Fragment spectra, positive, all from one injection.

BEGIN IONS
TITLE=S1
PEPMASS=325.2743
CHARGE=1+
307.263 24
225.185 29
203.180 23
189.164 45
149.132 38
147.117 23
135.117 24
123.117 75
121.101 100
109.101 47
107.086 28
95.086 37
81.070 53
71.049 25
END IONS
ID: The ion is C20H37O3+. RT 6.9 min.
Peak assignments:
  m/z 307.263 C20H35O2+ (H2O lost)
  m/z 225.185 C14H25O2+
  m/z 149.132 C11H17+
  m/z 147.117 C11H15+
  m/z 135.117 C10H15+
  m/z 123.117 C9H15+
  m/z 121.101 C9H13+
  m/z 109.101 C8H13+
  m/z 107.086 C8H11+
  m/z 95.086 C7H11+
  m/z 81.070 C6H9+
  m/z 71.049 C4H7O+

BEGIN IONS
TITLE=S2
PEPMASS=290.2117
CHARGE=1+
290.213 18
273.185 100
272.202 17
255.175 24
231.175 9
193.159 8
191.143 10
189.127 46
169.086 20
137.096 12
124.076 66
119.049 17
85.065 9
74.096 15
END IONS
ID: The ion is C18H28NO2+. RT 6.7 min.
Peak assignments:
  m/z 290.213 precursor
  m/z 273.185 C18H25O2+ (NH3 lost)
  m/z 272.202 C18H26NO+ (H2O lost)
  m/z 255.175 C18H23O+ (H2O + NH3 lost)
  m/z 231.175 C16H23O+ (C2H5NO lost)
  m/z 193.159 C13H21O+ (C5H7NO lost)
  m/z 191.143 C13H19O+ (C5H9NO lost)
  m/z 189.127 C13H17O+
  m/z 137.096 C9H13O+
  m/z 124.076 C7H10NO+
  m/z 119.049 C8H7O+
  m/z 85.065 C5H9O+
  m/z 74.096 C4H12N+

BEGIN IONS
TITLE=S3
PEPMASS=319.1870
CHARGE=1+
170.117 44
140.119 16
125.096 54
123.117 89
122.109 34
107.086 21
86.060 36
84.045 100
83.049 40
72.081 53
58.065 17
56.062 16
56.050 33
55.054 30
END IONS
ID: Ion C14H27N2O6+; neutral C14H26N2O6, RDBE 3; structure open. RT 7.0 min.
Peak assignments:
  m/z 170.117 C9H16NO2+
  m/z 125.096 C8H13O+
  m/z 123.117 C9H15+
  m/z 107.086 C8H11+
  m/z 86.060 C4H8NO+
  m/z 84.045 C4H6NO+
  m/z 83.049 C5H7O+
  m/z 72.081 C4H10N+
  m/z 58.065 C3H8N+
  m/z 56.050 C3H6N+
  m/z 55.054 C4H7+

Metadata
Species named by the depositors: Cyanobacteria
MS platform: Q Exactive
Study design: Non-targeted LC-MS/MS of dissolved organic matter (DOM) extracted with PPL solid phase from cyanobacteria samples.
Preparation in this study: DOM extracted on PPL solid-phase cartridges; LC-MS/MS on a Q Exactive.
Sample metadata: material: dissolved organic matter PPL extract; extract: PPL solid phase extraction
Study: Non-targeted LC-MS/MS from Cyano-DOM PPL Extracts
